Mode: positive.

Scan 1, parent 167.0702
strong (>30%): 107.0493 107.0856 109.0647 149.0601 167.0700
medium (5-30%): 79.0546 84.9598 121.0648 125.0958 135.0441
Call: The ion is C9H11O3+. Retention 52 s.
Peaks:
79.0546 = C6H7+ (loss of C3H4O3)
107.0493 = C7H7O+ (loss of C2H4O2)
109.0647 = C7H9O+ (loss of C2H2O2)
121.0648 = C8H9O+ (loss of CH2O2)
135.0441 = C8H7O2+ (loss of CH4O)
149.0601 = C9H9O2+ (loss of H2O)
167.0700 = precursor

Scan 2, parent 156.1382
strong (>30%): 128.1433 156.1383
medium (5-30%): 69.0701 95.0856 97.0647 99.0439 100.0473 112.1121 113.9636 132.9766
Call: The ion is C9H18NO+. Retention 83 s.
Peaks:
69.0701 = C5H9+ (loss of C4H9NO)
95.0856 = C7H11+ (loss of C2H7NO)
97.0647 = C6H9O+ (loss of C3H9N)
112.1121 = C7H14N+ (loss of C2H4O)
128.1433 = C8H18N+ (loss of CO)
156.1383 = precursor

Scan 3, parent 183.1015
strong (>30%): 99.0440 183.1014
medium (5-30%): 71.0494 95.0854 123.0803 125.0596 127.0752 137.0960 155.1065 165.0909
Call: The ion is C10H15O3+. Retention 88 s.
Peaks:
71.0494 = C4H7O+
95.0854 = C7H11+ (loss of C3H4O3)
99.0440 = C5H7O2+ (loss of C5H8O)
123.0803 = C8H11O+ (loss of C2H4O2)
125.0596 = C7H9O2+ (loss of C3H6O)
127.0752 = C7H11O2+ (loss of C3H4O)
137.0960 = C9H13O+ (loss of CH2O2)
155.1065 = C9H15O2+ (loss of CO)
165.0909 = C10H13O2+ (loss of H2O)
183.1014 = precursor

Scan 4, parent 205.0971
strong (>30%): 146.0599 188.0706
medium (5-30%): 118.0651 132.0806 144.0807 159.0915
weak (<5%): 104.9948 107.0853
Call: Putatively Tryptophan (C11H12N2O2, [M+H]+): NC(Cc1c[nH]c2ccccc12)C(=O)O Could also be O=C(O)CNCc1c[nH]c2ccccc12. (Indoles and derivatives). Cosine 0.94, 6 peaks. Retention 49 s.
Peaks:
118.0651 = C8H8N+ (loss of C3H5NO2)
132.0806 = C9H10N+ (loss of C2H3NO2)
144.0807 = C10H10N+ (loss of CH3NO2)
146.0599 = C9H8NO+ (loss of C2H5NO)
159.0915 = C10H11N2+ (loss of CH2O2)
188.0706 = C11H10NO2+ (loss of NH3)

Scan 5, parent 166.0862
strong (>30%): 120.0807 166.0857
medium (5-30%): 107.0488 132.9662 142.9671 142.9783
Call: The ion is C9H12NO2+. Retention 52 s.
Structure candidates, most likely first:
30% Cinnamic acid, O=C(O)C=Cc1ccccc1 as [M+NH4]+
4% Phenylalanine, NC(Cc1ccccc1)C(=O)O as [M+H]+
66% other
Peaks:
107.0488 = C7H7O+ (loss of C2H5NO)
120.0807 = C8H10N+ (loss of CH2O2)
166.0857 = precursor

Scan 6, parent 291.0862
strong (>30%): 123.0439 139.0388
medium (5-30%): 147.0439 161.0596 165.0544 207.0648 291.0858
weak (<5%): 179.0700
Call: Neutral formula C15H14O6 ([M+H]+); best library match epicatechin, SMILES Oc1cc(O)c2c(c1)OC(c1ccc(O)c(O)c1)C(O)C2. Could also be 3`,4,4`,5,7-Pentahydroxyflavan (Oc1cc(O)c2c(c1)OC(c1ccc(O)c(O)c1)CC2O). Compound class: Phenylpropanoids and polyketides / Flavonoids. Retention 95 s.
Peaks:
123.0439 = C7H7O2+
139.0388 = C7H7O3+
147.0439 = C9H7O2+
161.0596 = C10H9O2+
165.0544 = C9H9O3+
179.0700 = C10H11O3+
207.0648 = C11H11O4+ (loss of C4H4O2)
291.0858 = precursor

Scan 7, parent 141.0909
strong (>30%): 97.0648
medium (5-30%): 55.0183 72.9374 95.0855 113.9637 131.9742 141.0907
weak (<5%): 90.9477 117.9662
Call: The ion is C8H13O2+. Retention 60 s.
Structure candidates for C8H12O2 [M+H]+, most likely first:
23% ethenyl hex-2-enoate, C=COC(=O)C=CCCC
7% 6-ethenoxyhex-1-en-3-one, C=COCCCC(=O)C=C
5% CCCC=CC(=O)CC=O (in silico)
4% 5-oxooct-6-enal, CC=CC(=O)CCCC=O
4% ethenyl 4-methylpent-2-enoate, C=COC(=O)C=CC(C)C
57% other
Peaks:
55.0183 = C3H3O+ (loss of C5H10O)
95.0855 = C7H11+ (loss of CH2O2)
97.0648 = C6H9O+ (loss of C2H4O)
141.0907 = precursor

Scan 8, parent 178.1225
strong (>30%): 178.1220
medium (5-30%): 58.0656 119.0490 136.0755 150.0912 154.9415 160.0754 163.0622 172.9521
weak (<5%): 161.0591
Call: Ion C11H16NO+, likely [M+H]+ of C11H15NO; structure open. Retention 42 s.
Peaks:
58.0656 = C3H8N+
119.0490 = C8H7O+ (loss of C3H9N)
136.0755 = C8H10NO+ (loss of C3H6)
150.0912 = C9H12NO+ (loss of C2H4)
178.1220 = precursor

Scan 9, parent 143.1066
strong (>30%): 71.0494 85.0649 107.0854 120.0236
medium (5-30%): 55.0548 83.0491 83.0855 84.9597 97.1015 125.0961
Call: The ion is C8H15O2+. Retention 44 s.
Peaks:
55.0548 = C4H7+ (loss of C4H8O2)
71.0494 = C4H7O+ (loss of C4H8O)
83.0491 = C5H7O+ (loss of C3H8O)
83.0855 = C6H11+ (loss of C2H4O2)
85.0649 = C5H9O+ (loss of C3H6O)
97.1015 = C7H13+ (loss of CH2O2)
107.0854 = C8H11+ (loss of 2 H2O)
125.0961 = C8H13O+ (loss of H2O)

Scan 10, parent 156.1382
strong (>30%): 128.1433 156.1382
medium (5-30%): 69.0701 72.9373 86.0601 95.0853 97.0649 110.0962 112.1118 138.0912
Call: The ion is C9H18NO+. Retention 59 s.
Peaks:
69.0701 = C5H9+ (loss of C4H9NO)
86.0601 = C4H8NO+ (loss of C5H10)
95.0853 = C7H11+ (loss of C2H7NO)
97.0649 = C6H9O+ (loss of C3H9N)
110.0962 = C7H12N+ (loss of C2H6O)
112.1118 = C7H14N+ (loss of C2H4O)
128.1433 = C8H18N+ (loss of CO)
156.1382 = precursor

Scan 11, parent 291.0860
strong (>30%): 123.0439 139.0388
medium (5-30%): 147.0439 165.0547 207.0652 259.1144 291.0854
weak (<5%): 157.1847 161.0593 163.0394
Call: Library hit: epicatechin; C15H14O6; [M+H]+; Oc1cc(O)c2c(c1)OC(c1ccc(O)c(O)c1)C(O)C2. The isomer 3`,4,4`,5,7-Pentahydroxyflavan (Oc1cc(O)c2c(c1)OC(c1ccc(O)c(O)c1)CC2O) fits about as well. Belongs to Phenylpropanoids and polyketides > Flavonoids. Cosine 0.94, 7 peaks. Retention 72 s.
Peaks:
123.0439 = C7H7O2+
139.0388 = C7H7O3+
147.0439 = C9H7O2+
161.0593 = C10H9O2+
163.0394 = C9H7O3+
165.0547 = C9H9O3+
207.0652 = C11H11O4+ (loss of C4H4O2)
291.0854 = precursor

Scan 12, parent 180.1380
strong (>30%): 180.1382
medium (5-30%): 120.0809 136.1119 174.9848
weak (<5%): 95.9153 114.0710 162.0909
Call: The ion is C11H18NO+. Retention 78 s.
Peaks:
120.0809 = C8H10N+ (loss of C3H8O)
136.1119 = C9H14N+ (loss of C2H4O)
180.1382 = precursor

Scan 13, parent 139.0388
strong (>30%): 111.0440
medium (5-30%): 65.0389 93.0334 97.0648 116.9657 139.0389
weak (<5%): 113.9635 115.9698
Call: Ion C7H7O3+, likely [M+H]+ of C7H6O3; structure open. Retention 62 s.
Structure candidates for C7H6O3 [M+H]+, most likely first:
18% 3,4-Dihydroxybenzaldehyde, O=Cc1ccc(O)c(O)c1
7% 3,5-Dihydroxybenzaldehyde, O=Cc1cc(O)cc(O)c1
5% 2,3-Dihydroxybenzaldehyde, O=Cc1cccc(O)c1O
3% 2,5-Dihydroxybenzaldehyde, O=Cc1cc(O)ccc1O
67% other
Peaks:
65.0389 = C5H5+ (loss of C2H2O3)
93.0334 = C6H5O+ (loss of CH2O2)
111.0440 = C6H7O2+ (loss of CO)
139.0389 = precursor

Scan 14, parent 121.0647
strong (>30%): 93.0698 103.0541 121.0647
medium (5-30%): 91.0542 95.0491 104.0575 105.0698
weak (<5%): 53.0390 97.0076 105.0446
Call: The ion is C8H9O+. Retention 39 s.
Peaks:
53.0390 = C4H5+ (loss of C4H4O)
91.0542 = C7H7+ (loss of CH2O)
93.0698 = C7H9+ (loss of CO)
95.0491 = C6H7O+ (loss of C2H2)
103.0541 = C8H7+ (loss of H2O)
121.0647 = precursor

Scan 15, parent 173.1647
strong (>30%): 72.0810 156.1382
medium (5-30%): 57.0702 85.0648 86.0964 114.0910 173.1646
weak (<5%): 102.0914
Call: Ion C9H21N2O+, likely [M+H]+ of C9H20N2O; structure open. Class: Carboximidic acids and derivatives. Retention 36 s.
Peaks:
57.0702 = C4H9+
72.0810 = C4H10N+
85.0648 = C5H9O+ (loss of C4H12N2)
86.0964 = C5H12N+ (loss of C4H9NO)
114.0910 = C6H12NO+ (loss of C3H9N)
156.1382 = C9H18NO+ (loss of NH3)
173.1646 = precursor

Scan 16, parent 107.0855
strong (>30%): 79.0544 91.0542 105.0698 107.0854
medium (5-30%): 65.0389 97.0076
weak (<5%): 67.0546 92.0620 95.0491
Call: The ion is C8H11+. Retention 50 s.
Peaks:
65.0389 = C5H5+ (loss of C3H6)
67.0546 = C5H7+ (loss of C3H4)
79.0544 = C6H7+ (loss of C2H4)
91.0542 = C7H7+ (loss of CH4)
107.0854 = precursor

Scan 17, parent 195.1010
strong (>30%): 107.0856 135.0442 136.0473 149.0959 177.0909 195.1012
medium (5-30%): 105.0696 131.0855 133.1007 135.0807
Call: Ion C11H15O3+; neutral C11H14O3, RDBE 5; structure open. Retention 69 s.
Peaks:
105.0696 = C8H9+ (loss of C3H6O3)
107.0856 = C8H11+ (loss of C3H4O3)
131.0855 = C10H11+ (loss of CH2O2 + H2O)
133.1007 = C10H13+ (loss of CH2O3)
135.0442 = C8H7O2+ (loss of C3H8O)
135.0807 = C9H11O+ (loss of C2H4O2)
149.0959 = C10H13O+ (loss of CH2O2)
177.0909 = C11H13O2+ (loss of H2O)
195.1012 = precursor

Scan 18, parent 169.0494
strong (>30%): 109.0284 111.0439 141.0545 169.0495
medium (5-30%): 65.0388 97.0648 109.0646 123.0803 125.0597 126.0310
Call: The ion is C8H9O4+. Retention 81 s.
Peaks:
65.0388 = C5H5+
97.0648 = C6H9O+ (loss of C2O3)
109.0284 = C6H5O2+ (loss of C2H4O2)
111.0439 = C6H7O2+ (loss of C2H2O2)
125.0597 = C7H9O2+ (loss of CO2)
126.0310 = C6H6O3+•
141.0545 = C7H9O3+ (loss of CO)
169.0495 = precursor

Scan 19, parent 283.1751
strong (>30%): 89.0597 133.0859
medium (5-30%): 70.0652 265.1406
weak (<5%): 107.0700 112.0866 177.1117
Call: C12H26O7, seen as [M+H]+; assigned to Hexaethylene glycol, OCCOCCOCCOCCOCCOCCO. Class: Organooxygen compounds. Retention 89 s.
Structure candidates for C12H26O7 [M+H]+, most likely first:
93% Hexaethylene glycol, OCCOCCOCCOCCOCCOCCO
7% other
Peaks:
89.0597 = C4H9O2+
107.0700 = C4H11O3+
133.0859 = C6H13O3+
177.1117 = C8H17O4+

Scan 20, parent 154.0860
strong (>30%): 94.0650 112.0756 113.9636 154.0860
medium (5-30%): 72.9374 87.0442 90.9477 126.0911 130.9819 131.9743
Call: The ion is C8H12NO2+. Retention 53 s.
Peaks:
87.0442 = C4H7O2+ (loss of C4H5N)
94.0650 = C6H8N+ (loss of C2H4O2)
112.0756 = C6H10NO+ (loss of C2H2O)
126.0911 = C7H12NO+ (loss of CO)
154.0860 = precursor

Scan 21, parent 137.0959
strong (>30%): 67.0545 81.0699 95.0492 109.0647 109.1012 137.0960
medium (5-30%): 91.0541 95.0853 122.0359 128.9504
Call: The ion is C9H13O+. Retention 77 s.
Peaks:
67.0545 = C5H7+ (loss of C4H6O)
81.0699 = C6H9+ (loss of C3H4O)
91.0541 = C7H7+ (loss of C2H6O)
95.0492 = C6H7O+ (loss of C3H6)
95.0853 = C7H11+ (loss of C2H2O)
109.0647 = C7H9O+ (loss of C2H4)
109.1012 = C8H13+ (loss of CO)
137.0960 = precursor

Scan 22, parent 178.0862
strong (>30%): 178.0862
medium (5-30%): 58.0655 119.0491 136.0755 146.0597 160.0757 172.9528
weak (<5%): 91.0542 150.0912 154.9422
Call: The ion is C10H12NO2+. Retention 38 s.
Peaks:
58.0655 = C3H8N+
91.0542 = C7H7+ (loss of C3H5NO2)
119.0491 = C8H7O+ (loss of C2H5NO)
136.0755 = C8H10NO+ (loss of C2H2O)
146.0597 = C9H8NO+ (loss of CH4O)
150.0912 = C9H12NO+ (loss of CO)
160.0757 = C10H10NO+ (loss of H2O)
178.0862 = precursor

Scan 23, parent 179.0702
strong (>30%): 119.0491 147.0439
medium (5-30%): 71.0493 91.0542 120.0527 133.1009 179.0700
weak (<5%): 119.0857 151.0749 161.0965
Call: The ion is C10H11O3+. Class: Cinnamic acids and derivatives. Retention 97 s.
Peaks:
71.0493 = C4H7O+
91.0542 = C7H7+ (loss of C3H4O3)
119.0491 = C8H7O+ (loss of C2H4O2)
147.0439 = C9H7O2+ (loss of CH4O)
151.0749 = C9H11O2+ (loss of CO)
179.0700 = precursor

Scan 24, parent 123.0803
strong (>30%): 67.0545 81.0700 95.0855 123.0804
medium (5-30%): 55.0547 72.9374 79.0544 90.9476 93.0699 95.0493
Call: The ion is C8H11O+. Retention 79 s.
Peaks:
55.0547 = C4H7+ (loss of C4H4O)
67.0545 = C5H7+ (loss of C3H4O)
79.0544 = C6H7+ (loss of C2H4O)
81.0700 = C6H9+ (loss of C2H2O)
93.0699 = C7H9+ (loss of CH2O)
95.0493 = C6H7O+ (loss of C2H4)
95.0855 = C7H11+ (loss of CO)
123.0804 = precursor

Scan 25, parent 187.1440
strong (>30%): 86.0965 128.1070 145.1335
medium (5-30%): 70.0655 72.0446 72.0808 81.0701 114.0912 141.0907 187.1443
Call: C9H18N2O2, seen as [M+H]+; assigned to N-(5-acetamidopentyl)acetamide, CC(=O)NCCCCCNC(C)=O. Class: Carboxylic acids and derivatives. Retention 41 s.
Structure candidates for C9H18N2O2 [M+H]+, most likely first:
97% N-(5-acetamidopentyl)acetamide, CC(=O)NCCCCCNC(C)=O
3% other
Peaks:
70.0655 = C4H8N+
72.0446 = C3H6NO+
72.0808 = C4H10N+
81.0701 = C6H9+
86.0965 = C5H12N+
114.0912 = C6H12NO+ (loss of C3H7NO)
128.1070 = C7H14NO+ (loss of C2H5NO)
141.0907 = C8H13O2+ (loss of CH6N2)
145.1335 = C7H17N2O+ (loss of C2H2O)
187.1443 = precursor

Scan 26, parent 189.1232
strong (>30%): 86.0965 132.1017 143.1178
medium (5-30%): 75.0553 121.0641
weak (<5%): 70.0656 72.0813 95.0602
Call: Ion C8H17N2O3+, likely [M+H]+ of C8H16N2O3; structure open. Class: Carboxylic acids and derivatives. Retention 35 s.
Structure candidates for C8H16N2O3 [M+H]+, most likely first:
15% Gly-Ile, CCC(C)C(NC(=O)CN)C(=O)O
12% Gly-Leu, CC(C)CC(NC(=O)CN)C(=O)O
73% other
Peaks:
75.0553 = C2H7N2O+
86.0965 = C5H12N+
132.1017 = C6H14NO2+ (loss of C2H3NO)
143.1178 = C7H15N2O+ (loss of CH2O2)

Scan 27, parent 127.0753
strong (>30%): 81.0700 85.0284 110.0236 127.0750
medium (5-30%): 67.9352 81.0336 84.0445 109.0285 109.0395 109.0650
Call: The ion is C7H11O2+. Retention 36 s.
Peaks:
81.0336 = C5H5O+ (loss of C2H6O)
81.0700 = C6H9+ (loss of CH2O2)
85.0284 = C4H5O2+ (loss of C3H6)
109.0650 = C7H9O+ (loss of H2O)
127.0750 = precursor

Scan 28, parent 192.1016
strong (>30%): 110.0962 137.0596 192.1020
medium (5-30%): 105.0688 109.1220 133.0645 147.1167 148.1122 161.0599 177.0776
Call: The ion is C11H14NO2+. Retention 73 s.
Peaks:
105.0688 = C8H9+ (loss of C3H5NO2)
110.0962 = C7H12N+ (loss of C4H2O2)
133.0645 = C9H9O+ (loss of C2H5NO)
137.0596 = C8H9O2+ (loss of C3H5N)
148.1122 = C10H14N+ (loss of CO2)
161.0599 = C10H9O2+ (loss of CH5N)
177.0776 = C10H11NO2+•
192.1020 = precursor

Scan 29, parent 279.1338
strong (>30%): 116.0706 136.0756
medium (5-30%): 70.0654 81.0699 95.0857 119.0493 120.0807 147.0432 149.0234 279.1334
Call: tyrosyl-proline, C14H18N2O4, [M+H]+, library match (level 2). SMILES NC(Cc1ccc(O)cc1)C(=O)N1CCCC1C(=O)O. Compound class: Carboxylic acids and derivatives. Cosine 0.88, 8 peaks. Retention 34 s.
Peaks:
70.0654 = C4H8N+ pyrrolinium (proline/pyrrolidine immonium)
116.0706 = C5H10NO2+
119.0493 = C8H7O+
136.0756 = C8H10NO+ tyrosine immonium
147.0432 = C9H7O2+
149.0234 = C8H5O3+
279.1334 = precursor

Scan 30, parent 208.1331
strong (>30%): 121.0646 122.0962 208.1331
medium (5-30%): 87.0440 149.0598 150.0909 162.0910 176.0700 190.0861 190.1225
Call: The ion is C12H18NO2+. Retention 39 s.
Peaks:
87.0440 = C4H7O2+
121.0646 = C8H9O+ (loss of C4H9NO)
122.0962 = C8H12N+ (loss of C4H6O2)
149.0598 = C9H9O2+ (loss of C3H9N)
150.0909 = C9H12NO+ (loss of C3H6O)
162.0910 = C10H12NO+ (loss of C2H6O)
190.1225 = C12H16NO+ (loss of H2O)
208.1331 = precursor

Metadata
Source given for the study: environmental samples
Instrument: Q Exactive
Study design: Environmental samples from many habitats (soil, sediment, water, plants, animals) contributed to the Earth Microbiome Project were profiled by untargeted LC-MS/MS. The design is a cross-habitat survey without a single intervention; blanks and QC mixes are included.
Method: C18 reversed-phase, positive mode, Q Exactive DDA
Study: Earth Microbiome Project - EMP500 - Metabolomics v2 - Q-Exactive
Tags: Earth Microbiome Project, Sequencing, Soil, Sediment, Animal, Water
